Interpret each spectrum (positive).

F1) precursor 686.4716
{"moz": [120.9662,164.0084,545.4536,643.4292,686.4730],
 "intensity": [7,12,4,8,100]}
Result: Ion C35H70NNaO8P+, likely [M+Na]+ of C35H70NO8P; structure open. Estimated probability 0.99.
Fragment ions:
164.0084: C2H8NNaO4P+
545.4536: C33H62NaO4+
643.4292: C33H65NaO8P+ (loss of C2H5N)
686.4730: precursor

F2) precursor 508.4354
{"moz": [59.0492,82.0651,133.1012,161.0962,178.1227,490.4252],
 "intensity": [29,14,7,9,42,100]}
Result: The ion is best explained as C31H58NO4+.
Fragment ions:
59.0492: C3H7O+
82.0651: C5H8N+
133.1012: C10H13+
161.0962: C11H13O+
178.1227: C11H16NO+
490.4252: C31H56NO3+ (loss of H2O)

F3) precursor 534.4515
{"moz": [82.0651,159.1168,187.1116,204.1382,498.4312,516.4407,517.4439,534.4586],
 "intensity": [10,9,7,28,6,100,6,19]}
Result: Ion formula probably C33H60NO4+. Estimated probability 0.86.
Fragment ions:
82.0651: C5H8N+
159.1168: C12H15+
187.1116: C13H15O+
204.1382: C13H18NO+
498.4312: C33H56NO2+ (loss of 2 H2O)
516.4407: C33H58NO3+ (loss of H2O)

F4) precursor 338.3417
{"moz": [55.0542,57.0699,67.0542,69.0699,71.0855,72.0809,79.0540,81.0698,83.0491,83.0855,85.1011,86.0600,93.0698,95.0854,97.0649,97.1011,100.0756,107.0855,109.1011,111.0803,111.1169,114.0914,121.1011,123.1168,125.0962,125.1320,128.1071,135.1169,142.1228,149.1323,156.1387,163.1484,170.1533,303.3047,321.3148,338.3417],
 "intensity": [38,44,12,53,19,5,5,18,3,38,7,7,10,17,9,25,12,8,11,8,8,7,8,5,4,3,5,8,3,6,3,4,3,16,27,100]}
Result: The ion is C22H44NO+. May be an in-source fragment. Estimated probability 1.00.
Fragment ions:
55.0542: C4H7+
57.0699: C4H9+
67.0542: C5H7+
69.0699: C5H9+
71.0855: C5H11+
72.0809: C4H10N+
79.0540: C6H7+
81.0698: C6H9+
83.0491: C5H7O+
83.0855: C6H11+
85.1011: C6H13+
86.0600: C4H8NO+
93.0698: C7H9+
95.0854: C7H11+
97.0649: C6H9O+
97.1011: C7H13+
100.0756: C5H10NO+
107.0855: C8H11+
109.1011: C8H13+
111.0803: C7H11O+
111.1169: C8H15+
114.0914: C6H12NO+
121.1011: C9H13+
123.1168: C9H15+
125.0962: C8H13O+
125.1320: C9H17+
128.1071: C7H14NO+
135.1169: C10H15+
142.1228: C8H16NO+
149.1323: C11H17+
156.1387: C9H18NO+
163.1484: C12H19+
170.1533: C10H20NO+
303.3047: C22H39+ (loss of H2O + NH3)
321.3148: C22H41O+ (loss of NH3)
338.3417: precursor

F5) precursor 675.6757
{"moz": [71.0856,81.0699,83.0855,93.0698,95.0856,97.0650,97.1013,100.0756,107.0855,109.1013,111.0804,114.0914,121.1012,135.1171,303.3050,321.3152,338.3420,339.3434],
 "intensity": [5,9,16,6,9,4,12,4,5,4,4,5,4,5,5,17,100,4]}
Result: The ion is C44H87N2O2+. Estimated probability 0.99.
Fragment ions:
71.0856: C5H11+
81.0699: C6H9+
83.0855: C6H11+
93.0698: C7H9+
95.0856: C7H11+
97.0650: C6H9O+
97.1013: C7H13+
100.0756: C5H10NO+
107.0855: C8H11+
114.0914: C6H12NO+
121.1012: C9H13+
135.1171: C10H15+
303.3050: C22H39+
321.3152: C22H41O+
338.3420: C22H44NO+

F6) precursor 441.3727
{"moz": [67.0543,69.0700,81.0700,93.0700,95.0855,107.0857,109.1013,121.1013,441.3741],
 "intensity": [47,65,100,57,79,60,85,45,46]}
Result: The ion is C30H49O2+. Estimated probability 1.00.
Fragment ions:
67.0543: C5H7+
69.0700: C5H9+
81.0700: C6H9+
93.0700: C7H9+
95.0855: C7H11+
107.0857: C8H11+
109.1013: C8H13+
121.1013: C9H13+
441.3741: precursor

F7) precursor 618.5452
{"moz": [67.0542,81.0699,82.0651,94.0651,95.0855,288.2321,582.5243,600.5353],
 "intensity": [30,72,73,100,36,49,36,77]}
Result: Ion C39H72NO4+, likely [M+H]+ of C39H71NO4; structure open. Estimated probability 0.89.
Chance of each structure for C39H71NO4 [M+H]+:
CCCCCCCCCCCCCCCCCCCC(=O)NC(CO)C(O)C(O)CCCCCCCCCc1ccccc1 (in silico): 14%
CCCCCCCCCCCCCCC(O)C(O)C(CO)NC(=O)CCCCCCCCCCCCCCc1ccccc1 (in silico): 4%
not listed: 82%
Fragment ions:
67.0542: C5H7+
81.0699: C6H9+
82.0651: C5H8N+
94.0651: C6H8N+
95.0855: C7H11+
288.2321: C19H30NO+
582.5243: C39H68NO2+ (loss of 2 H2O)
600.5353: C39H70NO3+ (loss of H2O)

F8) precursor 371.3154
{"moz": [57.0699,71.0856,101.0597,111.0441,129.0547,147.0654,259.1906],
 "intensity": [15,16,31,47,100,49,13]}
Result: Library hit: Di(2-ethylhexyl) adipate; C22H42O4; [M+H]+; CCCCC(CC)COC(=O)CCCCC(=O)OCC(CC)CCCC. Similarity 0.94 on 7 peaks.
Fragment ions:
57.0699: C4H9+ (piece *CCCC)
71.0856: C5H11+
101.0597: C5H9O2+
111.0441: C6H7O2+
129.0547: C6H9O3+
147.0654: C6H11O4+
259.1906: C14H27O4+ (piece *OC(=O)CCCCC(=O)OCC(CC)CCCC)

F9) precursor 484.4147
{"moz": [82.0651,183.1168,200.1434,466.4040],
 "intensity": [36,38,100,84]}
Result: The ion is C32H54NO2+. Estimated probability 0.94.
Fragment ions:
82.0651: C5H8N+
183.1168: C14H15+
200.1434: C14H18N+
466.4040: C32H52NO+ (loss of H2O)

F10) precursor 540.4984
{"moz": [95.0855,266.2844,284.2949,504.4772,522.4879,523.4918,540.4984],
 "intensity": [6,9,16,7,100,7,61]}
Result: The ion is C33H66NO4+. Likely class: Sphingolipids. Estimated probability 1.00.
Fragment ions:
95.0855: C7H11+
266.2844: C18H36N+
284.2949: C18H38NO+
504.4772: C33H62NO2+ (loss of 2 H2O)
522.4879: C33H64NO3+ (loss of H2O)
540.4984: precursor

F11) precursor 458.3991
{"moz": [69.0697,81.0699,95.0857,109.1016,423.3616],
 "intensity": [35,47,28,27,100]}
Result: Ion C30H52NO2+, likely [M+NH4]+ of C30H48O2; structure open. Estimated probability 0.80.
Chance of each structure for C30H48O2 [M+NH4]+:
Kulinone, CC(C)=CCCC(C)C1C(O)CC2(C)C3=CCC4C(C)(C)C(=O)CCC4(C)C3CCC12C: 8%
CC(C)=CCCC(C)C1CC(O)C2(C)C3=CCC4C(C)(CCC(O)C4(C)C)C3=CCC12C: 4%
CC(C)=CC(O)CC(C)C1CCC2(C)C3=C(CCC12C)C1(C)CCC(=O)C(C)(C)C1CC3: 3%
not listed: 85%
Fragment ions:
69.0697: C5H9+
81.0699: C6H9+
95.0857: C7H11+
109.1016: C8H13+
423.3616: C30H47O+ (loss of H2O + NH3)

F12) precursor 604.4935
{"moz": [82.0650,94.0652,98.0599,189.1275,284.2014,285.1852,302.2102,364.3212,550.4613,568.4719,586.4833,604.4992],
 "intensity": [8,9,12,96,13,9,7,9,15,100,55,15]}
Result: The ion is C37H66NO5+. Estimated probability 0.93.
Fragment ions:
82.0650: C5H8N+
94.0652: C6H8N+
98.0599: C5H8NO+
189.1275: C13H17O+
284.2014: C19H26NO+
285.1852: C19H25O2+
364.3212: C23H42NO2+
550.4613: C37H60NO2+ (loss of 3 H2O)
568.4719: C37H62NO3+ (loss of 2 H2O)
586.4833: C37H64NO4+ (loss of H2O)
604.4992: precursor

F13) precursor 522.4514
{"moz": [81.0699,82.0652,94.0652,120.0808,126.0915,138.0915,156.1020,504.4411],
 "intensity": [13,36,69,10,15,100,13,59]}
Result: Ion formula probably C32H60NO4+. Estimated probability 0.75.
Fragment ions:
81.0699: C6H9+
82.0652: C5H8N+
94.0652: C6H8N+
120.0808: C8H10N+
126.0915: C7H12NO+
138.0915: C8H12NO+
156.1020: C8H14NO2+
504.4411: C32H58NO3+ (loss of H2O)

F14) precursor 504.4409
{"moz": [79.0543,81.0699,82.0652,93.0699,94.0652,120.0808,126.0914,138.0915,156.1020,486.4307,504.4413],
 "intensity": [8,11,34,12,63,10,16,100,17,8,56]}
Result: Ion formula probably C32H58NO3+. Estimated probability 0.67.
Fragment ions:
79.0543: C6H7+
81.0699: C6H9+
82.0652: C5H8N+
93.0699: C7H9+
94.0652: C6H8N+
120.0808: C8H10N+
126.0914: C7H12NO+
138.0915: C8H12NO+
156.1020: C8H14NO2+
486.4307: C32H56NO2+ (loss of H2O)
504.4413: precursor

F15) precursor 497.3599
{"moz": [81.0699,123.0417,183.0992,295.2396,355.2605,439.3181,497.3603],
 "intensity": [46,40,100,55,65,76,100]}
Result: The ion is C30H50NaO4+. Another ion of the same compound would help confirm this. Estimated probability 0.95.
Fragment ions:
81.0699: C6H9+
123.0417: C5H8NaO2+
183.0992: C8H16NaO3+
355.2605: C22H36NaO2+
439.3181: C27H44NaO3+ (loss of C3H6O)
497.3603: precursor

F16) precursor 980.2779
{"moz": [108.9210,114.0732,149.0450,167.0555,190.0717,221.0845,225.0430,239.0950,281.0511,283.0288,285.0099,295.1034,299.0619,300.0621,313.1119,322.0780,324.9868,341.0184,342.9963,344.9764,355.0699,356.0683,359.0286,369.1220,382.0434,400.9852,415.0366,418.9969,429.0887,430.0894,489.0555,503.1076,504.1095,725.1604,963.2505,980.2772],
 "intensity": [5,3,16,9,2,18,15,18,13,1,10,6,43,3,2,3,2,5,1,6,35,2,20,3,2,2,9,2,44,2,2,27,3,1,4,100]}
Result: Not annotated.

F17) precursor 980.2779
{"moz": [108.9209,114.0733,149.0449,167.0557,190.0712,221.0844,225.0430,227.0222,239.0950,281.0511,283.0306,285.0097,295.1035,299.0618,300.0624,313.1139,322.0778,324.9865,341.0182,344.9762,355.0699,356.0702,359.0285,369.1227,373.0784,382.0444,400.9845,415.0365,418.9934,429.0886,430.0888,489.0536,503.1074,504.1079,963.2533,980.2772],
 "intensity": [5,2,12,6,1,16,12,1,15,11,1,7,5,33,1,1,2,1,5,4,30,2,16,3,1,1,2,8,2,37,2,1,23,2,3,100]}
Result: Not annotated.

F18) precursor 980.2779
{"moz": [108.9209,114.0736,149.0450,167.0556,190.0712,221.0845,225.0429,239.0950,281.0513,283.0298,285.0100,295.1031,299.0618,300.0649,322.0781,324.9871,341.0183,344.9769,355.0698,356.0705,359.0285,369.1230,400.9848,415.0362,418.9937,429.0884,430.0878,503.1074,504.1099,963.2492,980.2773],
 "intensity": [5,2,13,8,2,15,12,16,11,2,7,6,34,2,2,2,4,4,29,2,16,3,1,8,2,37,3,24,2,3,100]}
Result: Not annotated.
